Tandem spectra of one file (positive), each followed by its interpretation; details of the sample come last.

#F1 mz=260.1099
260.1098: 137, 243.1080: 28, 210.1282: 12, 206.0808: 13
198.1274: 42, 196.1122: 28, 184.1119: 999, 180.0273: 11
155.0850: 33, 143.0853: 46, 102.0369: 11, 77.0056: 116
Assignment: C15H18NOS+; most likely C15H17NOS as [M+H]+. No structure assigned. Retention time: 2.9 min.
Peak formulas, by exact mass: 77.0056 = C2H5OS+; 143.0853 = C11H11+; 184.1119 = C13H14N+; 198.1274 = C14H16N+; 260.1098 = precursor
Structure candidates for C15H17NOS [M+H]+, most likely first: 4% 3-[6-(dimethylamino)naphthalen-2-yl]propanethioic S-acid, CN(C)c1ccc2cc(CCC(=O)S)ccc2c1; 4% CC(=O)SCCC#Cc1cccc2c1CCNC2; 3% CC(=O)SCCC#Cc1ccc2c(c1)CCNC2; 89% not listed

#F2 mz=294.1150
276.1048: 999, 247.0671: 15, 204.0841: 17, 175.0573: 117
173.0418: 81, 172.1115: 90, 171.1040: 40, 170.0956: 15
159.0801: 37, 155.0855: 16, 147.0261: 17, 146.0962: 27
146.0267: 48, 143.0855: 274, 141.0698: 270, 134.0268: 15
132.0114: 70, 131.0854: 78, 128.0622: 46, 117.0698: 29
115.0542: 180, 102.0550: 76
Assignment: C15H20NO3S+; most likely C15H19NO3S as [M+H]+. No structure assigned. Retention time: 2.9 min.
Peak formulas, by exact mass: 102.0550 = C4H8NO2+; 115.0542 = C9H7+; 131.0854 = C10H11+; 132.0114 = C4H6NO2S+; 141.0698 = C11H9+; 143.0855 = C11H11+; 146.0267 = C5H8NO2S+; 172.1115 = C12H14N+; 173.0418 = C11H9S+; 175.0573 = C11H11S+; 276.1048 = C15H18NO2S+

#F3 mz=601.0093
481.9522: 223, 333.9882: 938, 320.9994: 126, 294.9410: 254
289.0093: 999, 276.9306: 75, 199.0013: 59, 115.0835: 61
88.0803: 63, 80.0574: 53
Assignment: No confident match or formula. Retention time: 3.0 min.

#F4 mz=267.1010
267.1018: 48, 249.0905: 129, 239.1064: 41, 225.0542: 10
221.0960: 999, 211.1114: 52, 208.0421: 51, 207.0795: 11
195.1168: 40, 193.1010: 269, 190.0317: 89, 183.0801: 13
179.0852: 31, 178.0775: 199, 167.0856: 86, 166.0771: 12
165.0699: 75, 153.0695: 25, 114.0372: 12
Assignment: The ion is C17H15O3+. Retention time: 3.0 min.
Peak formulas, by exact mass: 165.0699 = C13H9+; 167.0856 = C13H11+; 178.0775 = C14H10+•; 193.1010 = C15H13+; 211.1114 = C15H15O+; 221.0960 = C16H13O+; 239.1064 = C16H15O2+; 249.0905 = C17H13O2+; 267.1018 = precursor

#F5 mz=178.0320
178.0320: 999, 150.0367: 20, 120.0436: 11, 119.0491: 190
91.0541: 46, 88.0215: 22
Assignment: Tentative composition C9H8NOS+. Retention time: 3.0 min.
Peak formulas, by exact mass: 91.0541 = C7H7+; 119.0491 = C8H7O+; 120.0436 = C7H6NO+; 150.0367 = C8H8NS+; 178.0320 = precursor

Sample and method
Source: Pseudomonas
Acquired on: Q Exactive
Preparation in this study: Crude Pseudomonas extract fractionated by SPE (20-100%) and numbered chromatographic fractions; LC-MS/MS on a Q Exactive.
Fraction: 4
Data set: Fractions Pseudomonas
MassIVE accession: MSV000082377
